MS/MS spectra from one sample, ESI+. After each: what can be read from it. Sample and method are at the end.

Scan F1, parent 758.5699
104.1137 15
125.0023 46
184.0744 999 C5H15NO4P+
185.0792 57
186.0836 13
474.6653 11
758.5712 325 C42H81NO8P+ precursor
Interpretation: Fragments are those of a phosphatidylcholine. Mass fits PC 34:2, C42H80NO8P, as [M+H]+. Only the total of carbons and double bonds is known. It comes off at 542 s.

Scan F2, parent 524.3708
86.0981 35
104.1084 283 C5H14NO+
105.1118 13
125.0011 74 C2H6O4P+
166.0634 13
184.0745 691 C5H15NO4P+
185.0777 46
258.1109 14
341.3056 30
506.3612 57
507.3637 12
524.3718 999 C26H55NO7P+ precursor
Interpretation: Lipid: LPC 18:0 (C26H54NO7P, [M+H]+). It comes off at 549 s.

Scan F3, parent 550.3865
86.0972 37
104.1091 384
105.1118 27
115.9618 27
125.0011 64 C2H6O4P+
133.9715 22
161.0291 21
163.0141 26
184.0755 999 C5H15NO4P+
185.0779 88
258.1101 48
329.1276 26
367.3223 29
526.9952 55
532.3740 62
533.3952 25
547.3575 23
550.3860 926 C28H57NO7P+ precursor
Interpretation: LPC 20:1, C28H56NO7P, [M+H]+; lysophosphatidylcholine by its class-specific fragments. It comes off at 560 s.

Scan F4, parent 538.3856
104.1080 57 C5H14NO+
124.9994 68
184.0746 999 C5H15NO4P+
185.0760 94
214.0288 43
284.8210 60
304.1470 50
316.9012 60
337.2076 74
349.0704 52
355.3229 46 C22H43O3+
377.7992 47
399.2608 47
494.6669 50
498.4960 89
507.4981 101
511.5352 50
538.3901 910 C27H57NO7P+ precursor
Interpretation: Lipid: LPC 19:0 (C27H56NO7P, [M+H]+). It comes off at 566 s.

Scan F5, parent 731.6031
86.0966 39
87.1024 23
124.9994 71 C4HN2O3+
143.0014 15
184.0749 999 C5H15NO4P+
185.0756 62
186.0781 24
194.8419 15
270.9452 18
285.3017 15
312.2541 16
325.1662 15
419.2531 19
533.3974 15
591.7464 18
626.8080 14
727.5564 26
731.6022 106
Interpretation: Fragments are those of a sphingomyelin. Mass fits SM 36:1;O2, C41H83N2O6P, as [M+H]+. It comes off at 598 s.

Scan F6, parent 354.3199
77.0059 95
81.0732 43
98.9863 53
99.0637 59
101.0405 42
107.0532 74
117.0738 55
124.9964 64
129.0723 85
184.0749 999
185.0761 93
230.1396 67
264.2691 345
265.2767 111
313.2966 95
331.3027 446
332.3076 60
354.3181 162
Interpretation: Unassigned. It comes off at 601 s.

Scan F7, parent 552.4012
86.1002 184
104.1068 306
123.0450 132 C7H7O2+
184.0748 999 C5H15NO4P+
184.9554 114
262.8972 94
363.1555 99
373.3503 99 C26H45O+
409.7707 94
414.2704 134
479.2425 129
526.4870 97
526.9924 139
537.0026 107
537.4946 134
539.0212 174
550.6210 124
552.4068 984 C28H59NO7P+ precursor
Interpretation: Fragments are those of a lysophosphatidylcholine. Mass fits LPC 20:0, C28H58NO7P, as [M+H]+. The spectrum gives chain length, not branching or attachment site. It comes off at 603 s.

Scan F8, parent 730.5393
86.0978 34
124.9993 57
163.0155 51
166.0630 33
180.9602 17
184.0399 24
184.0747 999 C5H15NO4P+
185.0788 52
331.2091 21
337.2074 26
425.9925 19
478.3323 35
543.5079 21
551.7789 20
563.9208 21
589.5531 19
727.5599 35
730.5439 237 C40H77NO8P+ precursor
Interpretation: Fragments are those of a phosphatidylcholine. Mass fits PC 32:2, C40H76NO8P, as [M+H]+. It comes off at 612 s.

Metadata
Organism: Mus musculus
Acquired on: maXis 4G
Preparation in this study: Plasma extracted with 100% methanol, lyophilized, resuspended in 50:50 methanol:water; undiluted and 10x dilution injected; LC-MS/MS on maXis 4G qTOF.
Setting: specific-pathogen-free
Extract: methanol
Material: portal vein blood plasma
Dose: 10x dilution
Data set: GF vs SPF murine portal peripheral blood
